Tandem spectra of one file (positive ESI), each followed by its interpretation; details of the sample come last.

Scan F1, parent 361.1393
273.1234 (999, C15H17N2O3+), 301.1179 (491), 255.1131 (407, C15H15N2O2+), 283.1074 (351), 227.1196 (149), 200.0944 (133, C12H12N2O+•), 199.1251 (110), 333.1436 (107), 343.1245 (98), 213.1018 (94), 315.1261 (80), 271.1073 (57), 241.0957 (53), 228.0895 (49), 178.0856 (47), 185.1104 (47), 297.1168 (45), 269.1190 (40), 241.1232 (35), 74.0969 (32), 214.1101 (31), 197.0959 (30), 223.1115 (26), 211.1119 (26), 119.0857 (25), 157.1011 (25), 181.1017 (23), 169.1013 (23)
Which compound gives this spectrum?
C18H21N2O6+; most likely C18H20N2O6 as [M+H]+. No structure assigned. RT 3.8 min.
Possible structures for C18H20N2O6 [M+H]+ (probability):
CC1=C(CCC(=O)O)C(=Cc2[nH]c(C=O)c(C)c2CCC(=O)O)NC1=O (in silico), p=9%
Cc1c(-c2[nH]c(C=O)c(CCC(=O)O)c2C)[nH]c(C=O)c1CCC(=O)O (in silico), p=3%
Cc1c(C=O)[nH]c(-c2[nH]c(C=O)c(C)c2CCC(=O)O)c1CCC(=O)O (in silico), p=3%
none of these, p=85%

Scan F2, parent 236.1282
236.1281 (999, C13H18NO3+ (precursor)), 194.1177 (484, C11H16NO2+), 192.1021 (248, C11H14NO2+), 150.0913 (189, C9H12NO+), 208.1335 (114, C12H18NO2+), 105.0704 (109, C8H9+), 218.0805 (107), 210.1127 (103, C11H16NO3+), 176.0695 (94), 176.1055 (65), 166.1224 (58, C10H16NO+), 190.0881 (44), 113.0597 (42, C6H9O2+), 190.1233 (39, C12H16NO+), 148.0752 (38, C9H10NO+), 130.0652 (34, C9H8N+), 108.0809 (33, C7H10N+), 208.0976 (33, C11H14NO3+), 204.0649 (33), 119.0854 (33, C9H11+), 218.1182 (32, C13H16NO2+), 124.0759 (31, C7H10NO+), 131.0857 (31, C10H11+), 122.0962 (30, C8H12N+), 149.0961 (29, C10H13O+), 107.0855 (28, C8H11+), 164.1067 (27, C10H14NO+), 218.1530 (26)
Identity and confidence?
Composition C13H18NO3+; not identified further. RT 3.8 min.

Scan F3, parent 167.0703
167.0702 (999, C9H11O3+ (precursor)), 107.0859 (525), 93.0704 (418, C7H9+), 121.0650 (363, C8H9O+), 139.0755 (357, C8H11O2+), 121.1014 (344), 125.0599 (344, C7H9O2+), 111.0807 (234, C7H11O+), 79.0548 (200, C6H7+), 149.0962 (196), 149.0594 (188, C9H9O2+), 107.0495 (149, C7H7O+), 109.0652 (147, C7H9O+), 125.0961 (134), 97.0654 (130, C6H9O+), 95.0861 (129, C7H11+), 123.0805 (125, C8H11O+), 111.0444 (118, C6H7O2+), 91.0547 (115, C7H7+), 81.0705 (114, C6H9+), 95.0496 (94, C6H7O+), 67.0549 (79, C5H7+), 105.0703 (78, C8H9+), 83.0498 (73, C5H7O+), 135.0442 (55, C8H7O2+), 84.9601 (51), 69.0340 (50, C4H5O+), 69.0705 (50, C5H9+)
What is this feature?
C9H11O3+; most likely C9H10O3 as [M+H]+. No structure assigned. RT 3.9 min.

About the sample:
Source given for the study: environmental samples
Mass spectrometer: Q Exactive HF
Preparation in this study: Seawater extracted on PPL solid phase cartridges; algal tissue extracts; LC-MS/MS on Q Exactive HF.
Extract: PPL solid phase extraction
Setting: kelp forest site 2
Water position: Mid_water
Material: seawater dissolved organic matter
Title: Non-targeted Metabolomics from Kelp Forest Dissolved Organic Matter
